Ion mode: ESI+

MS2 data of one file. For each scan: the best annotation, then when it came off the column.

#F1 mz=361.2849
67.0546 (30) C5H7+
69.0704 (9) C5H9+
72.0811 (75) C4H10N+
81.0703 (41) C6H9+
83.0858 (14) C6H11+
93.0701 (19) C7H9+
95.0854 (21) C7H11+
109.1013 (21) C8H13+
123.1171 (9) C9H15+
145.1016 (17) C11H13+
147.0806 (19) C10H11O+
163.0754 (20) C10H11O2+
245.1907 (27) C17H25O+
253.0847 (37)
273.1848 (15) C18H25O2+ (loss of C4H12N2)
290.2127 (17) C18H28NO2+ (loss of C4H9N)
344.2588 (57) C22H34NO2+ (loss of NH3)
361.2860 (100) C22H37N2O2+ (precursor)
#F2 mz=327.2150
69.0704 (10) C5H9+
79.0545 (13) C6H7+
81.0700 (21) C6H9+
93.0701 (16) C7H9+
95.0858 (18) C7H11+
99.0804 (11) C6H11O+
105.0700 (13) C8H9+
107.0495 (10) C7H7O+
107.0855 (10) C8H11+
109.0649 (15) C7H9O+
109.1015 (14) C8H13+
123.0807 (25) C8H11O+
125.0962 (13) C8H13O+
149.0963 (17) C10H13O+
202.0841 (28)
273.1855 (25) C18H25O2+ (loss of 3 H2O)
291.1953 (84) C18H27O3+ (loss of 2 H2O)
327.2134 (100) C18H31O5+ (precursor)
#F3 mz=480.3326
60.0813 (23) C3H10N+
75.0266 (10)
81.0703 (5) C6H9+
85.0286 (100) C4H5O2+
92.0527 (4)
93.0700 (6) C7H9+
95.0855 (5) C7H11+
109.1015 (5) C8H13+
123.0441 (56) C7H7O2+
123.1170 (4) C9H15+
126.0217 (4)
144.1018 (4) C7H14NO2+
145.1017 (3)
149.0956 (6) C10H13O+
151.0753 (6) C9H11O2+
319.2269 (36) C20H31O3+
421.2587 (5) C24H37O6+ (loss of C3H9N)
480.3333 (69) C27H46NO6+ (precursor)
#F4 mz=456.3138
59.0497 (72) C3H7O+
69.0701 (4)
81.0701 (4)
84.0812 (5)
86.0968 (4)
103.0757 (13) C5H11O2+
105.0704 (4)
107.0854 (4)
109.0655 (4)
109.1013 (5) C8H13+
110.0716 (5)
117.0917 (6) C6H13O2+
119.0860 (4) C9H11+
131.0705 (100) C6H11O3+
135.1175 (4) C10H15+
159.1176 (5) C12H15+
173.1327 (5) C13H17+
447.3470 (4)
#F5 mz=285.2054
67.0546 (20) C5H7+
79.0546 (13) C6H7+
81.0702 (25) C6H9+
91.0545 (15) C7H7+
93.0699 (38) C7H9+
95.0855 (16) C7H11+
107.0856 (36) C8H11+
119.0857 (16) C9H11+
121.1013 (61) C9H13+
133.1013 (23) C10H13+
135.1174 (21) C10H15+
137.0961 (16)
147.1171 (14) C11H15+
213.1640 (13) C16H21+ (loss of H8O4)
215.1201 (17)
224.1252 (26)
231.1743 (18) C16H23O+ (loss of 3 H2O)
249.1851 (100) C16H25O2+ (loss of 2 H2O)
#F6 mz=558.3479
81.0701 (8) C6H9+
86.0966 (6) C5H12N+
109.1010 (8) C8H13+
119.0857 (6) C9H11+
121.1012 (6) C9H13+
126.0220 (100) C2H8NO3S+
145.1011 (7) C11H13+
147.1167 (7) C11H15+
149.1324 (5) C11H17+
159.1170 (20) C12H15+
161.1319 (8) C12H17+
173.1329 (6) C13H17+
189.1255 (6)
199.1483 (6) C15H19+
253.1955 (16) C19H25+
355.2640 (9)
504.3140 (15) C29H46NO4S+ (loss of 3 H2O)
522.3260 (9) C29H48NO5S+ (loss of 2 H2O)
#F7 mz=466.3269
67.0548 (2)
81.0701 (7) C6H9+
83.0607 (2)
91.0540 (2)
95.0605 (9) C5H7N2+
107.0856 (2)
110.0714 (77) C5H8N3+
112.0873 (6) C5H10N3+
121.1011 (3)
135.1169 (2)
156.0770 (35) C6H10N3O2+
218.9397 (2)
224.2449 (2)
365.7321 (2)
413.3072 (4)
420.3221 (18) C24H42N3O3+ (loss of CH2O2)
422.3347 (2)
466.3284 (100) C25H44N3O5+ (precursor)
#F8 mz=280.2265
62.0605 (12) C2H8NO+
107.0857 (1)
123.0806 (1)
203.1433 (4) C14H19O+ (loss of C3H11NO)
219.1747 (100) C15H23O+ (loss of C2H7NO)
220.1780 (10)
234.1489 (7)
263.1445 (6)
#F9 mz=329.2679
67.0547 (34)
81.0701 (78) C6H9+
83.0857 (11) C6H11+
93.0698 (25) C7H9+
95.0854 (83) C7H11+
97.1012 (27) C7H13+
107.0854 (23) C8H11+
109.1015 (42) C8H13+
119.0855 (12) C9H11+
121.1012 (14) C9H13+
123.1172 (12) C9H15+
135.1167 (22) C10H15+
137.1326 (12) C10H17+
147.1169 (11) C11H15+
149.1328 (12) C11H17+
261.2213 (37) C18H29O+ (loss of CH8O3)
275.2003 (12)
279.2318 (100) C18H31O2+ (loss of CH6O2)
#F10 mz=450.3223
76.0396 (26) C2H6NO2+
81.0702 (13) C6H9+
95.0856 (27) C7H11+
107.0857 (10) C8H11+
121.1015 (10) C9H13+
137.0598 (41)
147.1170 (12) C11H15+
161.1327 (10) C12H17+
163.0757 (32)
177.0914 (40)
211.1489 (12) C16H19+
215.1801 (20) C16H23+
321.2583 (21) C24H33+
339.2681 (46) C24H35O+
409.1633 (29)
414.3009 (100) C26H40NO3+ (loss of 2 H2O)
415.3095 (12)
450.3260 (11) C26H44NO5+ (precursor)
#F11 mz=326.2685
57.0704 (11) C4H9+
60.0449 (16) C2H6NO+
69.0703 (15) C5H9+
81.0701 (16) C6H9+
82.0653 (56) C5H8N+
83.0857 (15) C6H11+
91.0543 (13) C7H7+
93.0699 (15) C7H9+
94.0652 (16) C6H8N+
95.0856 (11) C7H11+
97.1013 (18) C7H13+
110.0602 (12) C6H8NO+
112.0758 (12) C6H10NO+
119.0856 (10) C9H11+
181.1589 (13) C12H21O+
290.2480 (16) C19H32NO+ (loss of 2 H2O)
308.2580 (100) C19H34NO2+ (loss of H2O)
326.2718 (12) C19H36NO3+ (precursor)
#F12 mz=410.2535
60.0812 (14) C3H10N+
85.0286 (94) C4H5O2+
123.0441 (36) C7H7O2+
144.1019 (5) C7H14NO2+
145.0285 (19) C9H5O2+
147.0441 (43) C9H7O2+
149.0599 (11) C9H9O2+
163.0754 (11) C10H11O2+
177.0548 (100) C10H9O3+
218.1177 (8) C13H16NO2+
221.1540 (5) C14H21O2+
235.1447 (30)
249.1485 (40) C15H21O3+
265.1545 (26)
267.1595 (4)
351.1801 (10) C19H27O6+ (loss of C3H9N)
393.2244 (6)
410.2547 (81) C22H36NO6+ (precursor)
#F13 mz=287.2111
58.0656 (100) C3H8N+
59.0691 (1)
69.0703 (1)
81.0700 (2)
93.0700 (1)
95.0856 (1)
109.1013 (1)
119.0856 (1)
121.1017 (1)
216.1383 (9) C14H18NO+ (loss of C4H9N)
242.1536 (6) C16H20NO+ (loss of C2H7N)
244.1695 (20) C16H22NO+ (loss of C2H5N)
245.1722 (1)
287.2114 (39) C18H27N2O+ (precursor)
#F14 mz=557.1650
69.9936 (1)
81.0701 (2)
95.0854 (2)
107.0859 (1)
109.0285 (3)
133.1017 (2)
145.0286 (26) C9H5O2+
169.0500 (19) C8H9O4+
177.0549 (100) C10H9O3+
178.0582 (7)
187.0238 (1)
211.8524 (2)
267.1717 (1)
279.0618 (1)
303.0907 (2)
418.9534 (2)
504.3109 (2)
#F15 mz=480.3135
75.0266 (100) C3H7S+
92.0529 (29) C3H10NS+
174.0950 (5) C8H16NOS+
197.1327 (5) C15H17+
199.1483 (5) C15H19+
209.1328 (11) C16H17+
227.1438 (13) C16H19O+
235.1485 (7) C18H19+
243.1388 (7) C16H19O2+
307.2422 (9)
317.2263 (20) C24H29+
335.2368 (38) C24H31O+
336.2409 (5)
353.2479 (15) C24H33O2+
426.2836 (18) C27H40NOS+ (loss of 3 H2O)
444.2938 (29) C27H42NO2S+ (loss of 2 H2O)
462.3048 (30) C27H44NO3S+ (loss of H2O)
480.3163 (20) C27H46NO4S+ (precursor)
#F16 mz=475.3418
81.0702 (31) C6H9+
95.0856 (56) C7H11+
105.0701 (30) C8H9+
109.1015 (30) C8H13+
119.0858 (51) C9H11+
133.1017 (27) C10H13+
149.0965 (70) C10H13O+
149.1328 (56) C11H17+
159.1170 (43) C12H15+
161.1323 (40) C12H17+
173.1331 (51) C13H17+
175.1481 (100) C13H19+
187.1486 (56) C14H19+
189.1273 (27) C13H17O+
193.1591 (30) C13H21O+
201.1633 (45) C15H21+
233.1546 (33) C15H21O2+
247.1698 (40) C16H23O2+
#F17 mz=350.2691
55.0549 (19) C4H7+
60.0450 (44) C2H6NO+
69.0704 (37) C5H9+
81.0702 (45) C6H9+
83.0859 (41) C6H11+
90.9764 (27)
91.0545 (38) C7H7+
93.0700 (73) C7H9+
94.0654 (49) C6H8N+
95.0858 (38) C7H11+
97.1014 (50) C7H13+
105.0701 (45) C8H9+
107.0855 (40) C8H11+
133.1012 (39) C10H13+
145.1014 (40) C11H13+
147.1170 (19) C11H15+
181.1590 (100) C12H21O+
350.2695 (51) C21H36NO3+ (precursor)

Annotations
F1 (361.2849): Composition C22H37N2O2+; not identified further. Observed at 4.6 min.
F2 (327.2150): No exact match. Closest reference: FA 18:2;O3 ([M+H-H2O]+ 311.2217), shifted by +15.9949 (+O). Ion formula C18H31O5+. The link is tentative. Observed at 3.7 min.
F3 (480.3326): CAR 20:4;O2, C27H45NO6, [M+H]+; acylcarnitine by its class-specific fragments. Observed at 5.0 min.
F4 (456.3138): C21H46NO9+; most likely C21H42O9 as [M+NH4]+. No structure assigned. Observed at 4.3 min.
Structure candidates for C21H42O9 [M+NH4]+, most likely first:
- CC(O)COC(C)COC(C)COC(C)COC(C)COC(C)COC(C)C(=O)O (in silico) 15%
- CC(O)COC(C)COC(C)COC(C)COC(C)COC(C)COCCC(=O)O 5%
- other 80%
F5 (285.2054): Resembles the [M+H]+ spectrum of 11-deoxy Prostaglandin F1-beta (CCCCCC(O)C=CC1CCC(O)C1CCCCCCC(=O)O, m/z 341.2686); the precursor differs by -C4H8. That gives C16H28O4 ([M+H]+). Treat the relationship as a lead only. Observed at 4.4 min.
F6 (558.3479): C29H52NO7S+; most likely C29H51NO7S as [M+H]+. No structure assigned. Observed at 4.4 min.
F7 (466.3269): Composition C25H44N3O5+; not identified further. Observed at 4.4 min.
F8 (280.2265): C17H30NO2+; most likely C17H29NO2 as [M+H]+. No structure assigned. Observed at 4.1 min.
Structure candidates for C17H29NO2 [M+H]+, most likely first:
- 2,6-ditert-butyl-4-[(2-hydroxyethylamino)methyl]phenol, CC(C)(C)c1cc(CNCCO)cc(C(C)(C)C)c1O 35%
- other 65%
F9 (329.2679): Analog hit: 8-hydroxy-8-(3-octyloxiran-2-yl)octanoic acid | CCCCCCCCC1OC1C(O)CCCCCCC(=O)O | [M+H]+ | delta +14.0157 | +CH2. Formula C19H36O4, [M+H]+. The link is tentative. Observed at 5.0 min.
F10 (450.3223): [M+H]+ of C26H43NO5. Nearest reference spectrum glycodeoxycholic acid, CC(CCC(=O)NCC(=O)O)C1CCC2C3CCC4CC(O)CCC4(C)C3CC(O)C12C; the fit is partial, so an isomer is as likely. Could also be Glycoursodeoxycholic acid (CC(CCC(=O)NCC(=O)O)C1CCC2C3C(O)CC4CC(O)CCC4(C)C3CCC12C). Observed at 5.1 min.
F11 (326.2685): Composition C19H36NO3+; not identified further. Observed at 3.8 min.
F12 (410.2535): [M+H]+ of CAR 15:4;O2, C22H35NO6 (rule-based lipid annotation). Observed at 3.7 min.
F13 (287.2111): C18H27N2O+ fits the precursor and fragments; [M+H]+ of C18H26N2O. Structure not assigned. Observed at 4.0 min.
F14 (557.1650): Composition C28H29O12+; not identified further. Observed at 4.8 min.
F15 (480.3135): C27H46NO4S+; most likely C27H45NO4S as [M+H]+. No structure assigned. Observed at 4.8 min.
Structure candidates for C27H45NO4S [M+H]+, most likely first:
- CSCCNC(=O)CCC(C)C1CCC2C3C(O)CC4CC(O)CCC4(C)C3CC(=O)C12C (in silico) 14%
- other 86%
F16 (475.3418): C29H47O5+; most likely C29H46O5 as [M+H]+. No structure assigned. Observed at 5.3 min.
F17 (350.2691): Composition C21H36NO3+; not identified further. Observed at 4.3 min.
